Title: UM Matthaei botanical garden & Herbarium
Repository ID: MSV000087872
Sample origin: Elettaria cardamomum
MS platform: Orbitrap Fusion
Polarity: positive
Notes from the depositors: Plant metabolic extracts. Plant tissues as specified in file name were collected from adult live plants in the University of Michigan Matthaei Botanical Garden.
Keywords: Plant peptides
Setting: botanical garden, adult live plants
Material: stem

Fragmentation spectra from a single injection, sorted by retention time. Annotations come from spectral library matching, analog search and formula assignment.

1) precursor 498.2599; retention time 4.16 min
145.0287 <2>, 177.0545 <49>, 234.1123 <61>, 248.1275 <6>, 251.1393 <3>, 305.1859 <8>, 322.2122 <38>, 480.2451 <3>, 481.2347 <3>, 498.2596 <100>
Neutral formula C27H35N3O6 ([M+H]+); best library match Di-feruloyl-spermidine, SMILES COc1cc(C=CC(=O)NCCCCNCCCNC(=O)C=Cc2ccc(O)c(OC)c2)ccc1O. (Phenols)

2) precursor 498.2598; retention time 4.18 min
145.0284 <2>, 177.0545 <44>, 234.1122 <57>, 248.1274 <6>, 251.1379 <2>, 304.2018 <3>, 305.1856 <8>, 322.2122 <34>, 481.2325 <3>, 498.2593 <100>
[M+H]+, C27H35N3O6, COc1cc(C=CC(=O)NCCCCNCCCNC(=O)C=Cc2ccc(O)c(OC)c2)ccc1O, Di-feruloyl-spermidine [level 2] Stereochemistry is not determined. Belongs to Benzenoids > Phenols.

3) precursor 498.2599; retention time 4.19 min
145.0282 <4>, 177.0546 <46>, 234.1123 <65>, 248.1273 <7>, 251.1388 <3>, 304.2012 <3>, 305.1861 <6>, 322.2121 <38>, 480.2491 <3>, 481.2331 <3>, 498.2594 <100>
Level 2: Di-feruloyl-spermidine | C27H35N3O6 | [M+H]+ | C(CCNC(=O)C=Cc1ccc(O)c(OC)c1)NCCCCNC(=O)C=Cc1ccc(O)c(OC)c1. Compound class: Benzenoids > Phenols.

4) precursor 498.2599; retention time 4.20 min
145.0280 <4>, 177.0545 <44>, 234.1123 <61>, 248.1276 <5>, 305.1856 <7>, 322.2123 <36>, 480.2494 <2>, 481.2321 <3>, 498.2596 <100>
[M+H]+, C27H35N3O6, COc1cc(C=CC(=O)NCCCCNCCCNC(=O)C=Cc2ccc(O)c(OC)c2)ccc1O, Di-feruloyl-spermidine [level 2]. Belongs to Benzenoids > Phenols.

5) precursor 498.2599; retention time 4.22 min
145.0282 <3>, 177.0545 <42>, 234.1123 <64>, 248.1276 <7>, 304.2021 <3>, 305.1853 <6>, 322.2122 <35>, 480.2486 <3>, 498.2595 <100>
Level 2: Di-feruloyl-spermidine | C27H35N3O6 | [M+H]+ | COc1cc(C=CC(=O)NCCCCNCCCNC(=O)C=Cc2ccc(O)c(OC)c2)ccc1O. Compound class: Benzenoids > Phenols.

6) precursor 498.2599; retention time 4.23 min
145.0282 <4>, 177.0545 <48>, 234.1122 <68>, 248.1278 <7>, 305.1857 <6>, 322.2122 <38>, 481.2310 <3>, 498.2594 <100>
[M+H]+ of Di-feruloyl-spermidine (C27H35N3O6); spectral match. COc1cc(C=CC(=O)NCCCCNCCCNC(=O)C=Cc2ccc(O)c(OC)c2)ccc1O. Belongs to Benzenoids > Phenols.

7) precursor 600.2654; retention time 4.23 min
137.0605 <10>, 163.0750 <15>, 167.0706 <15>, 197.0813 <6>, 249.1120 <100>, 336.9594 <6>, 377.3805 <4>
C28H42NO13+; most likely C28H38O13 as [M+NH4]+. No structure assigned. (p = 0.98).
Chance of each structure for C28H38O13 [M+NH4]+: Lyoniresinol 9'-glucoside, COc1cc(C2c3c(cc(OC)c(O)c3OC)CC(CO)C2COC2OC(CO)C(O)C(O)C2O)cc(OC)c1O, p=0.30; 5,5'-Dimethoxylariciresinol 4-O-glucoside, COc1cc(CC2COC(c3cc(OC)c(OC4OC(CO)C(O)C(O)C4O)c(OC)c3)C2CO)cc(OC)c1O, p=0.09; Lyoniresinol 9-glucoside, COc1cc(C2c3c(cc(OC)c(O)c3OC)CC(COC3OC(CO)C(O)C(O)C3O)C2CO)cc(OC)c1O, p=0.05; COc1cc(C2CC(CO)C(Cc3cc(OC)c(OC4OC(CO)C(O)C(O)C4O)c(OC)c3)O2)cc(OC)c1O, p=0.05; Tortoside B (Manglieside E), COc1cc(C2OCC(Cc3cc(OC)c(OC4OC(CO)C(O)C(O)C4O)c(OC)c3)C2CO)cc(OC)c1O, p=0.05; other, p=0.46

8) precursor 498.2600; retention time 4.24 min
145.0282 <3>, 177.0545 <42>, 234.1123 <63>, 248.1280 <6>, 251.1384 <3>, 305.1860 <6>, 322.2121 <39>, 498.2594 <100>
C27H35N3O6, seen as [M+H]+. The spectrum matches Di-feruloyl-spermidine, COc1cc(C=CC(=O)NCCCCNCCCNC(=O)C=Cc2ccc(O)c(OC)c2)ccc1O (MSI level 2). Class: Benzenoids > Phenols.

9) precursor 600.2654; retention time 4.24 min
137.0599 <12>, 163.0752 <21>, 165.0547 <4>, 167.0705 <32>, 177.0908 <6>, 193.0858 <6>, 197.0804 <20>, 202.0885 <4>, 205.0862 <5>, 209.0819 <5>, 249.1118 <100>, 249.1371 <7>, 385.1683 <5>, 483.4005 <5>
C28H42NO13+; most likely C28H38O13 as [M+NH4]+. No structure assigned. (p = 0.97).
Chance of each structure for C28H38O13 [M+NH4]+: Lyoniresinol 9'-glucoside, COc1cc(C2c3c(cc(OC)c(O)c3OC)CC(CO)C2COC2OC(CO)C(O)C(O)C2O)cc(OC)c1O, p=0.30; 5,5'-Dimethoxylariciresinol 4-O-glucoside, COc1cc(CC2COC(c3cc(OC)c(OC4OC(CO)C(O)C(O)C4O)c(OC)c3)C2CO)cc(OC)c1O, p=0.09; Lyoniresinol 9-glucoside, COc1cc(C2c3c(cc(OC)c(O)c3OC)CC(COC3OC(CO)C(O)C(O)C3O)C2CO)cc(OC)c1O, p=0.05; COc1cc(C2CC(CO)C(Cc3cc(OC)c(OC4OC(CO)C(O)C(O)C4O)c(OC)c3)O2)cc(OC)c1O, p=0.05; Tortoside B (Manglieside E), COc1cc(C2OCC(Cc3cc(OC)c(OC4OC(CO)C(O)C(O)C4O)c(OC)c3)C2CO)cc(OC)c1O, p=0.05; other, p=0.46

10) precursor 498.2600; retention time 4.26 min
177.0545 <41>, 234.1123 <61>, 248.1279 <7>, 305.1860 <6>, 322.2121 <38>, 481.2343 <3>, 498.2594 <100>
[M+H]+ of Di-feruloyl-spermidine (C27H35N3O6); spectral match. COc1cc(C=CC(=O)NCCCCNCCCNC(=O)C=Cc2ccc(O)c(OC)c2)ccc1O Isomers are not excluded. Compound class: Benzenoids / Phenols.

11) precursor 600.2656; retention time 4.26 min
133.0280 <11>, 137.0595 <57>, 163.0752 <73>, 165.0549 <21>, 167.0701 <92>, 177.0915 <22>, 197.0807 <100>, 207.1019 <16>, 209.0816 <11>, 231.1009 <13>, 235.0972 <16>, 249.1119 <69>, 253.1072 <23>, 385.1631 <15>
C28H42NO13+; most likely C28H38O13 as [M+NH4]+. No structure assigned. (p = 0.95)

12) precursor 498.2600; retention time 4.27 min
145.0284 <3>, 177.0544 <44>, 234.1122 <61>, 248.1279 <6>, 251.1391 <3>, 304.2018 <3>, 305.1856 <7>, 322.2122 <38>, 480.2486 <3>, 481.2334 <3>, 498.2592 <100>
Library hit: Di-feruloyl-spermidine; C27H35N3O6; [M+H]+; c1cc(C=CC(=O)NCCCNCCCCNC(=O)C=Cc2ccc(O)c(OC)c2)cc(OC)c1O. Compound class: Benzenoids > Phenols.

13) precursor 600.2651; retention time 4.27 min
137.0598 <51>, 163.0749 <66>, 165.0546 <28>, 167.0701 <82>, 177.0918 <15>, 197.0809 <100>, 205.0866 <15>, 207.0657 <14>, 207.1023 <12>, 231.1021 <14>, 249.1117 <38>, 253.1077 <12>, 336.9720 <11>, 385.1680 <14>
C28H42NO13+; most likely C28H38O13 as [M+NH4]+. No structure assigned. (p = 0.95)

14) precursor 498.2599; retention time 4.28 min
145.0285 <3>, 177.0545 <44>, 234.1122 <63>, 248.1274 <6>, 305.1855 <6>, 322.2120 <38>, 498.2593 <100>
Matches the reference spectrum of Di-feruloyl-spermidine. Formula C27H35N3O6, ion [M+H]+, structure COc1cc(C=CC(=O)NCCCCNCCCNC(=O)C=Cc2ccc(O)c(OC)c2)ccc1O. Isomers are not excluded. Belongs to Benzenoids / Phenols.

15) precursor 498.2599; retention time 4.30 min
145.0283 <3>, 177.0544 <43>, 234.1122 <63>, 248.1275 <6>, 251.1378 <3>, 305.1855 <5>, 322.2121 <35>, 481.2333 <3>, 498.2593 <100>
Di-feruloyl-spermidine, C27H35N3O6, [M+H]+, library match (level 2). SMILES COc1cc(C=CC(=O)NCCCCNCCCNC(=O)C=Cc2ccc(O)c(OC)c2)ccc1O Regioisomers cannot be ruled out by MS2. Belongs to Benzenoids > Phenols.

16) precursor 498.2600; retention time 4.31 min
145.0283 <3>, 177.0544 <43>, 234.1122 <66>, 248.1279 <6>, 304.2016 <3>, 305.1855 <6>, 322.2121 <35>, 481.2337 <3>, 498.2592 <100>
Level 2: Di-feruloyl-spermidine | C27H35N3O6 | [M+H]+ | COc1cc(C=CC(=O)NCCCCNCCCNC(=O)C=Cc2ccc(O)c(OC)c2)ccc1O Stereochemistry is not determined. Belongs to Phenols.

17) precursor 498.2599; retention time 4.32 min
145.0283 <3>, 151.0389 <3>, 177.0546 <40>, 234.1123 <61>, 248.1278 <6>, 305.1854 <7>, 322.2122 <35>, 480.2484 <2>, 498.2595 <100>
C27H35N3O6, [M+H]+: Di-feruloyl-spermidine or an isomer (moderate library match). COc1cc(C=CC(=O)NCCCCNCCCNC(=O)C=Cc2ccc(O)c(OC)c2)ccc1O. Compound class: Benzenoids > Phenols.

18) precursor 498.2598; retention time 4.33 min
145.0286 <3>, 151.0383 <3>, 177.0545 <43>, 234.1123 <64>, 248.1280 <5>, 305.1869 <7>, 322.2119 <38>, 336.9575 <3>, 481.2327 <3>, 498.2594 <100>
Neutral formula C27H35N3O6 ([M+H]+); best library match Di-feruloyl-spermidine, SMILES COc1cc(C=CC(=O)NCCCCNCCCNC(=O)C=Cc2ccc(O)c(OC)c2)ccc1O. A positional isomer or stereoisomer could give the same spectrum. (Benzenoids > Phenols)

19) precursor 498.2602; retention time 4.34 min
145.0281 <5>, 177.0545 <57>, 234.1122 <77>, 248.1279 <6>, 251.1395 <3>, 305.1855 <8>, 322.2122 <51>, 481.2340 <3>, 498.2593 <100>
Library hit: Di-feruloyl-spermidine; C27H35N3O6; [M+H]+; C(=Cc1ccc(O)c(OC)c1)C(=O)NCCCNCCCCNC(=O)C=Cc1ccc(O)c(OC)c1. Compound class: Benzenoids / Phenols.

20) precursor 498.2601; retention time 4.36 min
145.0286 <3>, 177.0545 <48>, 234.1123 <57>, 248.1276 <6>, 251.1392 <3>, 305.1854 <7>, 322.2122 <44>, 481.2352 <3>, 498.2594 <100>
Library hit: Di-feruloyl-spermidine; C27H35N3O6; [M+H]+; COc1cc(C=CC(=O)NCCCCNCCCNC(=O)C=Cc2ccc(O)c(OC)c2)ccc1O. Isomers are not excluded. Compound class: Phenols.

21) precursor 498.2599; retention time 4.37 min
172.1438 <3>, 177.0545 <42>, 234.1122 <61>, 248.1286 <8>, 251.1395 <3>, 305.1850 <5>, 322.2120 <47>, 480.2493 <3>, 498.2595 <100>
Putatively Di-feruloyl-spermidine (C27H35N3O6, [M+H]+): COc1cc(C=CC(=O)NCCCCNCCCNC(=O)C=Cc2ccc(O)c(OC)c2)ccc1O Stereochemistry is not determined. Class: Benzenoids / Phenols.

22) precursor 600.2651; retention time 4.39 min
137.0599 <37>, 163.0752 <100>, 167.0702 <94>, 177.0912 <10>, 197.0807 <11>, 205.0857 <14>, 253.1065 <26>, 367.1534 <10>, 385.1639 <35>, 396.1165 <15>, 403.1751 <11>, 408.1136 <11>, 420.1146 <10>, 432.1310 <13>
C28H42NO13+; most likely C28H38O13 as [M+NH4]+. No structure assigned. (p = 0.92)

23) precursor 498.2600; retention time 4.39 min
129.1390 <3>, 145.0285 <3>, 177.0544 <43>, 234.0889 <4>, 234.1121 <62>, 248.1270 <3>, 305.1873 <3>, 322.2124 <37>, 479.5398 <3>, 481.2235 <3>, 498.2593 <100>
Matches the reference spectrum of Di-feruloyl-spermidine. Formula C27H35N3O6, ion [M+H]+, structure COc1cc(C=CC(=O)NCCCCNCCCNC(=O)C=Cc2ccc(O)c(OC)c2)ccc1O. A positional isomer or stereoisomer could give the same spectrum. Compound class: Benzenoids > Phenols.

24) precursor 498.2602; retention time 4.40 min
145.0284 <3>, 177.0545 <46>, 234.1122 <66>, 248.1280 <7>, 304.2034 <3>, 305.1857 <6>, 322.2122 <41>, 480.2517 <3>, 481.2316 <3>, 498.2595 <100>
Neutral formula C27H35N3O6 ([M+H]+); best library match Di-feruloyl-spermidine, SMILES COc1cc(C=CC(=O)NCCCCNCCCNC(=O)C=Cc2ccc(O)c(OC)c2)ccc1O. Stereochemistry is not determined. (Benzenoids / Phenols)

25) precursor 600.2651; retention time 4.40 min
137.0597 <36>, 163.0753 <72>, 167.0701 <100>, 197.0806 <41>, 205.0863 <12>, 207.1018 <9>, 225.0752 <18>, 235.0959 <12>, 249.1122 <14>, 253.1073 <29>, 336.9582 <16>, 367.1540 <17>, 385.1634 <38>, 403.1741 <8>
C28H42NO13+; most likely C28H38O13 as [M+NH4]+. No structure assigned. (p = 0.96)

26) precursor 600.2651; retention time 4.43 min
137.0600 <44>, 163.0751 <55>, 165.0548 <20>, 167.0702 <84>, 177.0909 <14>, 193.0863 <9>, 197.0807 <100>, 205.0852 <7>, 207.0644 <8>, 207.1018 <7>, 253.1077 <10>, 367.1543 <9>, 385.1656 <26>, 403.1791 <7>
C28H42NO13+; most likely C28H38O13 as [M+NH4]+. No structure assigned. (p = 0.96)

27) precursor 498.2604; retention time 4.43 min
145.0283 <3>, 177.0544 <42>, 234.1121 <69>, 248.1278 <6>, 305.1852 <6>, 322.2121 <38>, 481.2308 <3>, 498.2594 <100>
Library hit: Di-feruloyl-spermidine; C27H35N3O6; [M+H]+; COc1cc(C=CC(=O)NCCCCNCCCNC(=O)C=Cc2ccc(O)c(OC)c2)ccc1O. No standard was run, so an isomer is possible. (Benzenoids / Phenols)

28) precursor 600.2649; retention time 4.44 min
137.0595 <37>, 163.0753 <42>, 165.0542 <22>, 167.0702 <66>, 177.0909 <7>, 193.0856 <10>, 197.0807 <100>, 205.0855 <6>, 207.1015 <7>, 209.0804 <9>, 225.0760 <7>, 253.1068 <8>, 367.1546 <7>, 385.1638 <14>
C28H42NO13+; most likely C28H38O13 as [M+NH4]+. No structure assigned. (p = 0.96)

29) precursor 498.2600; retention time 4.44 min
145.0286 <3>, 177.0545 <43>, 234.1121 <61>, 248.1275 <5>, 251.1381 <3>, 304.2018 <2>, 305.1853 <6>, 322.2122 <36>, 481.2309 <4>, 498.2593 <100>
Neutral formula C27H35N3O6 ([M+H]+); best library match Di-feruloyl-spermidine, SMILES COc1cc(C=CC(=O)NCCCCNCCCNC(=O)C=Cc2ccc(O)c(OC)c2)ccc1O. A positional isomer or stereoisomer could give the same spectrum. Compound class: Benzenoids / Phenols.

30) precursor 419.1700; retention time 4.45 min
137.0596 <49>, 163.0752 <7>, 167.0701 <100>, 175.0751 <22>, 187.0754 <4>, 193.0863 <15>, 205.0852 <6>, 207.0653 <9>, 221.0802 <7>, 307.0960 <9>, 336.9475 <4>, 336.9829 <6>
C22H27O8+; most likely C22H26O8 as [M+H]+. No structure assigned. Class: Furanoid lignans. (p = 0.86)

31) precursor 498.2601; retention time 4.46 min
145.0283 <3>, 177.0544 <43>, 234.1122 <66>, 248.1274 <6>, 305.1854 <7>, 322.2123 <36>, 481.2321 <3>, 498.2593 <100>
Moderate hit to Di-feruloyl-spermidine, COc1cc(C=CC(=O)NCCCCNCCCNC(=O)C=Cc2ccc(O)c(OC)c2)ccc1O; C27H35N3O6 as [M+H]+. The formula is firmer than the structure. Compound class: Benzenoids > Phenols.

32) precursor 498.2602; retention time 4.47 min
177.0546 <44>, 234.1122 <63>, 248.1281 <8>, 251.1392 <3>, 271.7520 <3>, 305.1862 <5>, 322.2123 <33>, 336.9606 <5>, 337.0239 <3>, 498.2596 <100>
Di-feruloyl-spermidine, COc1cc(C=CC(=O)NCCCCNCCCNC(=O)C=Cc2ccc(O)c(OC)c2)ccc1O or a close isomer (C27H35N3O6, [M+H]+). Class: Phenols. (p = 0.96).
Chance of each structure for C27H35N3O6 [M+H]+: Di-feruloyl-spermidine, COc1cc(C=CC(=O)NCCCCNCCCNC(=O)C=Cc2ccc(O)c(OC)c2)ccc1O, p=0.41; COc1cc(C=CC(=O)NCCCN(CCCCN)C(=O)C=Cc2ccc(O)c(OC)c2)ccc1O, p=0.14; COc1cc(C=CC(=O)NCCCCN(CCCN)C(=O)C=Cc2ccc(O)c(OC)c2)ccc1O, p=0.10; other, p=0.35

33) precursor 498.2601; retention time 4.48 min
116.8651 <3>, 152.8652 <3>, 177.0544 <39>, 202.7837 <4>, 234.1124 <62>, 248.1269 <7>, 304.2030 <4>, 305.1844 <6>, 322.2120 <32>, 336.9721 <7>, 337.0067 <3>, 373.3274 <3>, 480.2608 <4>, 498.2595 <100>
Di-feruloyl-spermidine, COc1cc(C=CC(=O)NCCCCNCCCNC(=O)C=Cc2ccc(O)c(OC)c2)ccc1O or a close isomer (C27H35N3O6, [M+H]+). Class: Phenols. (p = 0.96).
Chance of each structure for C27H35N3O6 [M+H]+: Di-feruloyl-spermidine, COc1cc(C=CC(=O)NCCCCNCCCNC(=O)C=Cc2ccc(O)c(OC)c2)ccc1O, p=0.41; COc1cc(C=CC(=O)NCCCN(CCCCN)C(=O)C=Cc2ccc(O)c(OC)c2)ccc1O, p=0.14; COc1cc(C=CC(=O)NCCCCN(CCCN)C(=O)C=Cc2ccc(O)c(OC)c2)ccc1O, p=0.10; other, p=0.35
